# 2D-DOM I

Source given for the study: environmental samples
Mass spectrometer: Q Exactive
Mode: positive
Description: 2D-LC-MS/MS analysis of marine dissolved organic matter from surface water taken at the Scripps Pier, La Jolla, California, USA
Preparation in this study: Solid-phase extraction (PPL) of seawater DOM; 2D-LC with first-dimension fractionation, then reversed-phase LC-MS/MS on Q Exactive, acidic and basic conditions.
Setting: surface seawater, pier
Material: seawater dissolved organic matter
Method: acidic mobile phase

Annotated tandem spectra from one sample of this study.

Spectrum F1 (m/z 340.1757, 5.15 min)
    80.0501[19] C5H6N+
    95.0860[38] C7H11+
    161.0961[19] C11H13O+
    175.1118[31] C12H15O+
    202.1228[25] C13H16NO+
    203.1068[35] C13H15O2+
    234.1489[17] C14H20NO2+
    262.1432[20]
    294.1702[80] C16H24NO4+
    340.1770[100] precursor
Best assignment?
Ion C17H26NO6+, likely [M+H]+ of C17H25NO6; structure open. Class: Carboxylic acids and derivatives. Estimated probability 0.97.

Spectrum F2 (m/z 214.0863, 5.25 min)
    151.0756[12]
    158.0966[12] C11H12N+
    168.0809[4] C12H10N+
    171.0680[5]
    179.0703[4]
    186.0915[91] C12H12NO+
    214.0864[100] precursor
Best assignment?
Composition C13H12NO2+; not identified further. Estimated probability 1.00.

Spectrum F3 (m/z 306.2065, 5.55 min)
    148.1119[3] C10H14N+
    158.0964[3] C11H12N+
    160.1121[12] C11H14N+
    163.1117[4] C11H15O+
    270.1853[7] C18H24NO+
    288.1957[65] C18H26NO2+
    306.2064[100] precursor
Annotation?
Ion C18H28NO3+, likely [M+H]+ of C18H27NO3; structure open. Estimated probability 0.88.

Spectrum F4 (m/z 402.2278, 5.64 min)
    95.0496[7] C6H7O+
    112.0761[5] C6H10NO+
    131.0855[9] C10H11+
    143.0856[10] C11H11+
    145.1011[6] C11H13+
    169.1012[13] C13H13+
    273.1478[7]
    366.2067[9] C23H28NO3+
    384.2172[13] C23H30NO4+
    402.2280[100] precursor
What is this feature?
Composition C23H32NO5+; not identified further. Estimated probability 1.00.

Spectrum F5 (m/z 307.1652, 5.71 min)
    83.0498[44] C5H7O+
    123.0807[12] C8H11O+
    151.1119[75] C10H15O+
    159.1168[30] C12H15+
    208.0971[6] C11H14NO3+
    230.1176[100] C14H16NO2+
    232.1335[5] C14H18NO2+
    262.1432[13]
    290.1387[27] C16H20NO4+
    307.1660[46] precursor
What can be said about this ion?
Composition C16H23N2O4+; not identified further. Estimated probability 0.96.

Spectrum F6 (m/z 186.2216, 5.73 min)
    84.9603[3]
    93.0705[3]
    102.9708[1]
    109.0651[1]
    130.1592[10] C8H20N+
    133.1013[2]
    143.9968[1]
    151.1114[1]
    171.1048[1]
    186.2218[100] precursor
Best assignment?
Composition C12H28N+; not identified further. Class: Organonitrogen compounds. Estimated probability 0.99.

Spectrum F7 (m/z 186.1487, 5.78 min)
    91.0548[26] C7H7+
    93.0704[34] C7H9+
    95.0861[80] C7H11+
    109.1016[87] C8H13+
    119.0858[55] C9H11+
    134.0965[13]
    136.1120[9] C9H14N+
    137.0962[97] C9H13O+
    154.1227[34] C9H16NO+
    186.1489[100] precursor
Identity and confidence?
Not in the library, but it fragments like gabapentin (NCC1(CC(=O)O)CCCCC1) offset by +14.0157 = +CH2. Ion C10H20NO2+, neutral C10H19NO2. The formula is firmer than the structure.

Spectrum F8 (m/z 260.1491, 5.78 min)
    147.0805[42] C10H11O+
    165.0911[100] C10H13O2+
    193.0861[21] C11H13O3+
    211.0966[45] C11H15O4+
    225.1123[16] C12H17O4+
Which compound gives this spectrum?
Ion C12H22NO5+, likely [M+NH4]+ of C12H18O5; structure open. Estimated probability 0.98.

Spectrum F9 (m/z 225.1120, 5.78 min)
    119.0858[13] C9H11+
    137.0598[5] C8H9O2+
    147.0805[89] C10H11O+
    165.0911[100] C10H13O2+
    193.0858[4] C11H13O3+
    211.0964[6] C11H15O4+
Identity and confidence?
Composition C12H17O4+; not identified further. Estimated probability 1.00. May be an in-source fragment of F8.

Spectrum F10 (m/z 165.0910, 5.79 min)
    91.0548[13] C7H7+
    119.0858[36] C9H11+
    147.0805[100] C10H11O+
    165.0911[34] precursor
Which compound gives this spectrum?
Composition C10H13O2+; not identified further. Estimated probability 1.00. Co-elutes with F8, which gives this ion as a fragment: possibly formed in the source.

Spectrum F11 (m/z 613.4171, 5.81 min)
    96.0813[9] C6H10N+
    114.0917[100] C6H12NO+
    209.1649[16] C12H21N2O+
    227.1753[11] C12H23N2O2+
    228.1595[59] C12H22NO3+
    341.2436[45] C18H33N2O4+
    358.2701[10] C18H36N3O4+
    454.3277[27] C24H44N3O5+
    595.4071[10] C31H55N4O7+
    613.4174[57] precursor
What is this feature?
Ion C31H57N4O8+, likely [M+H]+ of C31H56N4O8; structure open. Estimated probability 0.92.

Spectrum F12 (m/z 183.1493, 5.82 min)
    85.0653[7] C5H9O+
    100.0761[37] C5H10NO+
    113.9639[9]
    131.9745[4]
    156.1384[100] C9H18NO+
    183.1492[14] precursor
Identity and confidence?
Ion C10H19N2O+, likely [M+H]+ of C10H18N2O; structure open. Estimated probability 0.95.

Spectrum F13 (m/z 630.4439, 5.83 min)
    95.0495[13] C6H7O+
    96.0812[22] C6H10N+
    114.0917[100] C6H12NO+
    208.1333[28] C12H18NO2+
    228.1591[61] C12H22NO3+
    229.1624[14]
    341.2426[37] C16H31N5O3+•
    454.3282[16] C24H44N3O5+
    566.4000[63]
    613.4161[46]
Which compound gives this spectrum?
Composition C31H60N5O8+; not identified further. This ion alone may not settle the call. Estimated probability 0.90.

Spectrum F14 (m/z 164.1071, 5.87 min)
    93.0703[7] C7H9+
    119.0494[52] C8H7O+
    135.1044[5]
    164.1071[100] precursor
Which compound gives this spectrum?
Composition C10H14NO+; not identified further. Class: Benzene and substituted derivatives. Estimated probability 1.00.

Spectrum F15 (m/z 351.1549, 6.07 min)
    203.0817[6] C11H11N2O2+
    217.0972[15] C12H13N2O2+
    241.0973[13] C14H13N2O2+
    245.0922[100] C13H13N2O3+
    259.1078[14] C14H15N2O3+
    273.1234[10] C15H17N2O3+
    287.1025[30] C15H15N2O4+
    291.1339[19] C15H19N2O4+
    319.1289[33] C16H19N2O5+
    351.1526[35] precursor
What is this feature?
Composition C17H23N2O6+; not identified further. Estimated probability 0.98.

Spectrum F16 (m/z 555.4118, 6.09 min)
    114.0916[100] C6H12NO+
    209.1648[11] C12H21N2O+
    227.1753[11] C12H23N2O2+
    228.1594[53] C12H22NO3+
    340.2593[10] C18H34N3O3+
    341.2433[35] C18H33N2O4+
    358.2698[10] C18H36N3O4+
    454.3274[18] C24H44N3O5+
    537.4009[11] C29H53N4O5+
    555.4115[53] precursor
Best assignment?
Ion C29H55N4O6+, likely [M+H]+ of C29H54N4O6; structure open. Estimated probability 0.92.
Candidates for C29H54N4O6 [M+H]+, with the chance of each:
- 16% CCCCC(=O)NCCCCCC(=O)NCCCCCC(=O)NCCCCCC(=O)NCCCCCC(=O)O (in silico)
- 84% none of these

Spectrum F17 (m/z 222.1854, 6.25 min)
    177.1276[100] C12H17O+
    222.1853[24] precursor
Best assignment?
Composition C14H24NO+; not identified further. Estimated probability 0.99.

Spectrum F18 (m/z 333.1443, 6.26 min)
    188.1069[14] C12H14NO+
    202.1227[5] C13H16NO+
    273.1234[24] C15H17N2O3+
    301.1183[100] C16H17N2O4+
    333.1420[9] precursor
What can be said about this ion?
Ion C17H21N2O5+, likely [M+H]+ of C17H20N2O5; structure open. Estimated probability 0.81.

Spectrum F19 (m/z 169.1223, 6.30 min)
    81.0705[10] C6H9+
    91.0548[11] C7H7+
    93.0704[100] C7H9+
    105.0703[13] C8H9+
    107.0859[10] C8H11+
    109.1016[5] C8H13+
    111.0808[16] C7H11O+
    123.1171[6] C9H15+
    133.1013[44] C10H13+
    151.1118[10] C10H15O+
Best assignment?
Composition C10H17O2+; not identified further. Estimated probability 1.00.

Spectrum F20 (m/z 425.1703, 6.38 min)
    243.1134[12] C14H15N2O2+
    305.1282[15] C19H17N2O2+
    311.1393[17] C18H19N2O3+
    323.1391[77] C19H19N2O3+
    337.1554[15] C20H21N2O3+
    361.1558[11] C22H21N2O3+
    365.1497[100] C21H21N2O4+
    383.1602[34] C21H23N2O5+
    407.1610[22] C23H23N2O5+
    425.1715[31] precursor
What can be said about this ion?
Ion C23H25N2O6+, likely [M+H]+ of C23H24N2O6; structure open. Estimated probability 0.82.

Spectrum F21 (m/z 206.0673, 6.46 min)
    116.0532[4]
    152.0568[100] C5H6N5O+
    153.0408[18] C5H5N4O2+
    154.0248[6]
    164.0568[19] C6H6N5O+
    188.0568[33] C8H6N5O+
    206.0674[97] precursor
Identity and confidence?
Composition C8H8N5O2+; not identified further. Class: Imidazopyrimidines. Estimated probability 1.00.

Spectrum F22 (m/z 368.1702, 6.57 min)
    138.0915[100] C8H12NO+
    153.0543[8] C8H9O3+
    168.1385[5] C10H18NO+
    213.0750[7]
    258.1127[14] C15H16NO3+
    276.1239[5] C15H18NO4+
    290.1391[9] C16H20NO4+
    318.1334[19] C17H20NO5+
    333.1695[5]
    351.1807[5]
Which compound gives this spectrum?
Composition C18H26NO7+; not identified further. Estimated probability 0.91.

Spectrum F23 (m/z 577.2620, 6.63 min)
    195.0629[6] C8H12NaO4+
    263.1254[4] C13H20NaO4+
    277.1045[16] C13H18NaO5+
    345.1674[11] C18H26NaO5+
    405.1885[3] C20H30NaO7+
    473.2505[9] C25H38NaO7+
    499.2305[2] C26H36NaO8+
    517.2411[14] C26H38NaO9+
    533.2735[3] C27H42NaO9+
    577.2632[100] precursor
Annotation?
Ion C28H42NaO11+, likely [M+Na]+ of C28H42O11; structure open. Estimated probability 0.96.

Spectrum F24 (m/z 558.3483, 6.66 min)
    89.0603[11] C4H9O2+
    125.0963[5] C8H13O+
    133.0861[9] C6H13O3+
    215.1278[100] C11H19O4+
    259.1542[14] C13H23O5+
    303.1798[12] C15H27O6+
    347.2064[5]
    523.3107[6] C25H47O11+
Which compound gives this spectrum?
Ion C25H52NO12+, likely [M+NH4]+ of C25H48O12; structure open. Estimated probability 1.00.
Candidates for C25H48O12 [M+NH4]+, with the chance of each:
- 13% O=C(O)CCCCCCCC(=O)OCCOCCOCCOCCOCCOCCOCCOCCO (in silico)
- 9% O=C(CCCCCCCC(=O)OCCOCCOCCOCCO)OCCOCCOCCOCCO (in silico)
- 78% none of these

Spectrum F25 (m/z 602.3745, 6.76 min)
    89.0601[16] C4H9O2+
    97.1017[5] C7H13+
    125.0969[5] C8H13O+
    133.0868[9] C6H13O3+
    215.1279[100] C11H19O4+
    259.1540[15] C13H23O5+
    303.1794[13]
    347.2075[6]
    567.3390[4] C27H51O12+
Annotation?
Ion C27H56NO13+, likely [M+NH4]+ of C27H52O13; structure open. Estimated probability 0.97.
Candidates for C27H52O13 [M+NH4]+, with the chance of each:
- 15% O=C(O)CCCCCCCC(=O)OCCOCCOCCOCCOCCOCCOCCOCCOCCO (in silico)
- 7% O=C(CCCCCCCC(=O)OCCOCCOCCOCCOCCO)OCCOCCOCCOCCO (in silico)
- 78% none of these

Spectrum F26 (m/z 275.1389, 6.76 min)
    138.0917[2] C8H12NO+
    200.0822[4]
    202.1229[31] C13H16NO+
    204.1385[22] C13H18NO+
    210.9504[2]
    215.1068[2] C14H15O2+
    230.1175[14] C14H16NO2+
    231.1249[2]
    247.1448[10] C14H19N2O2+
    275.1392[100] precursor
Identity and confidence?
Ion C15H19N2O3+, likely [M+H]+ of C15H18N2O3; structure open. Estimated probability 0.70.
Candidates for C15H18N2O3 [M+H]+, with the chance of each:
- 14% N-acetylaminoglutethimide, CCC1(c2ccc(NC(C)=O)cc2)CCC(=O)NC1=O
- 6% CCCc1cc(CC(=O)O)c2[nH]c(CC(N)=O)cc2c1
- 80% none of these

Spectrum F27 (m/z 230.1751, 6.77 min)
    109.1016[7] C8H13+
    111.0808[6] C7H11O+
    119.0858[8] C9H11+
    121.1015[27] C9H13+
    135.1169[6] C10H15+
    137.0962[38] C9H13O+
    149.1326[22] C11H17+
    177.1275[38] C12H17O+
    195.1381[100] C12H19O2+
    213.1486[11] C12H21O3+
Which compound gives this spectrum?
Level 3: related to the [M+NH4]+ ion of 2-((1S)-1-Hydroxypentyl)-4-methoxy-2,3-dihydropyran-6-one, CCCCC(O)C1CC(OC)=CC(=O)O1, with +CH2 -O (-1.9793 Da). So [M+NH4]+ of C12H20O3. Treat the relationship as a lead only.

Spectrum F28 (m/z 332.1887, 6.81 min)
    127.0574[16] C7H11S+
    167.0888[27] C10H15S+
    169.1047[55] C10H17S+
    184.1156[35] C10H18NS+
    186.1314[15] C10H20NS+
    198.1489[39] C11H20NO2+
    202.1262[67] C10H20NOS+
    248.1315[100] C11H22NO3S+
    296.1680[24] C16H26NO2S+
    332.1883[15] precursor
What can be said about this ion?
Ion C16H30NO4S+, likely [M+H]+ of C16H29NO4S; structure open. Estimated probability 0.90.

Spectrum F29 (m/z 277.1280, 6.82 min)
    105.0186[7] C3H5O4+
    129.0183[10] C5H5O4+
    133.0497[14] C5H9O4+
    157.0496[100] C7H9O4+
    203.0916[4] C9H15O5+
What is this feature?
[M+H]+, C12H20O7, CCOC(=O)CC(O)(CC(=O)OCC)C(=O)OCC, Triethyl citrate [level 2]

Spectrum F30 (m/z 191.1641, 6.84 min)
    77.0604[5] C3H9O2+
    97.1017[23] C7H13+
    99.0810[7] C6H11O+
    100.0762[42]
    101.0964[11] C6H13O+
    102.0919[6]
    105.9635[8]
    115.1121[100] C7H15O+
    117.0913[19] C6H13O2+
    191.1642[5] precursor
What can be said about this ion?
Ion C10H23O3+, likely [M+H]+ of C10H22O3; structure open. Class: Organooxygen compounds. Estimated probability 0.95.
Candidates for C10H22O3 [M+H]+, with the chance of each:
- 22% 1-(1-butoxypropan-2-yloxy)propan-2-ol, CCCCOCC(C)OCC(C)O
- 78% none of these

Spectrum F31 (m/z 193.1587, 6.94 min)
    81.0705[6] C6H9+
    93.0705[16] C7H9+
    95.0861[5] C7H11+
    105.0704[6] C8H9+
    107.0860[22] C8H11+
    119.0859[18] C9H11+
    133.1014[34] C10H13+
    135.1170[100] C10H15+
    175.1483[44] C13H19+
    193.1589[18] precursor
What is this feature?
Ion C13H21O+, likely [M+H]+ of C13H20O; structure open. Estimated probability 0.79.
Candidates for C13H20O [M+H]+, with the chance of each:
- 10% Ionone, CC(=O)C=CC1C(C)=CCCC1(C)C
- 5% 1-(3-methyl-6-prop-1-en-2-ylcyclohex-2-en-1-yl)propan-2-one, C=C(C)C1CCC(C)=CC1CC(C)=O
- 4% pseudoionone, CC(=O)C=CC=C(C)CCC=C(C)C
- 81% none of these

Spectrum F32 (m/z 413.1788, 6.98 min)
    83.0863[3] C6H11+
    111.0444[3] C6H7O2+
    175.0972[4] C8H15O4+
    183.0631[17] C7H12NaO4+
    197.0787[7] C8H14NaO4+
    217.1072[4] C10H17O5+
    231.1234[4] C11H19O5+
    239.0886[8] C10H16NaO5+
    253.1039[12]
    413.1786[100] precursor
Identity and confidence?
Ion C18H30NaO9+, likely [M+Na]+ of C18H30O9; structure open. This ion alone may not settle the call. Estimated probability 0.91.

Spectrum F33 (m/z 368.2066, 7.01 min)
    259.1699[5] C17H23O2+
    287.1641[100] C18H23O3+
    305.1761[4] C18H25O4+
    315.1588[13] C19H23O4+
    333.1695[72] C19H25O5+
    351.1778[7]
    368.2086[21] precursor
Annotation?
Ion C19H30NO6+, likely [M+NH4]+ of C19H26O6; structure open. Estimated probability 0.98.

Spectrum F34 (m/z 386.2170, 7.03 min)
    95.0497[13] C6H7O+
    109.0652[61] C7H9O+
    151.1118[90] C10H15O+
    155.0707[26] C8H11O3+
    179.1066[17] C11H15O2+
    197.1174[100] C11H17O3+
    305.1749[14] C18H25O4+
    333.1700[17] C19H25O5+
    351.1806[18] C19H27O6+
    369.1903[14] C19H29O7+
Which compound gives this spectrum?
Ion C19H32NO7+, likely [M+NH4]+ of C19H28O7; structure open. Estimated probability 0.93.

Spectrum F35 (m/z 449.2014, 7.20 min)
    87.0447[77] C4H7O2+
    105.0552[19] C4H9O3+
    155.0704[100] C8H11O3+
    173.0812[40] C8H13O4+
    191.0912[19] C8H15O5+
    241.1057[7]
    259.1173[22] C12H19O6+
    387.2202[8]
    417.1510[9]
    431.2083[7]
Identity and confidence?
Ion C20H33O11+, likely [M+H]+ of C20H32O11; structure open. Estimated probability 0.96.
Candidates, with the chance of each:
- 51% CC(O)CC(=O)OC(C)CC(=O)OC(C)CC(=O)OC(C)CC(=O)OC(C)CC(=O)O as [M+H]+
- 6% CC(O)CC(=O)OC(C)CC(=O)OCC(OC(=O)CC(C)OC(=O)CC(C)O)C(O)CO as [M+H-H2O]+
- 5% CC(O)CC(=O)OC(C)CC(=O)OCC(O)C(O)COC(=O)CC(C)OC(=O)CC(C)O as [M+H-H2O]+
- 5% CC(O)CC(=O)OC(C)CC(=O)OC(CO)C(CO)OC(=O)CC(C)OC(=O)CC(C)O as [M+H-H2O]+
- 4% CC(O)CC(=O)OCC(OC(=O)CC(C)O)C(COC(=O)CC(C)O)OC(=O)CC(C)O as [M+H-H2O]+
- 29% none of these

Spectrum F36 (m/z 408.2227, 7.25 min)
    83.0861[22] C6H11+
    101.0601[21] C5H9O2+
    111.0444[23] C6H7O2+
    111.0807[22] C7H11O+
    129.0548[28] C6H9O3+
    185.0809[58] C9H13O4+
    189.1122[40] C9H17O4+
    203.0915[27] C9H15O5+
    245.1384[50] C12H21O5+
    373.1863[100] C18H29O8+
Identity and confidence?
Ion C18H34NO9+, likely [M+NH4]+ of C18H30O9; structure open. Estimated probability 0.99.

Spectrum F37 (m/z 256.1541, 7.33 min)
    105.0339[52] C7H5O+
    163.0754[100] C10H11O2+
Best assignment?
Composition C13H22NO4+; not identified further. Class: Benzene and substituted derivatives. Estimated probability 1.00.

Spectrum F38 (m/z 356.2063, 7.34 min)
    147.1169[57] C11H15+
    175.1122[21] C12H15O+
    187.1487[15] C14H19+
    205.1587[80] C14H21O+
    233.1537[45] C15H21O2+
    275.1640[24] C17H23O3+
    293.1745[100] C17H25O4+
    303.1593[21] C18H23O4+
    321.1693[79] C18H25O5+
    339.1808[18] C18H27O6+
Identity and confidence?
Ion C18H30NO6+, likely [M+NH4]+ of C18H26O6; structure open. Estimated probability 0.99.
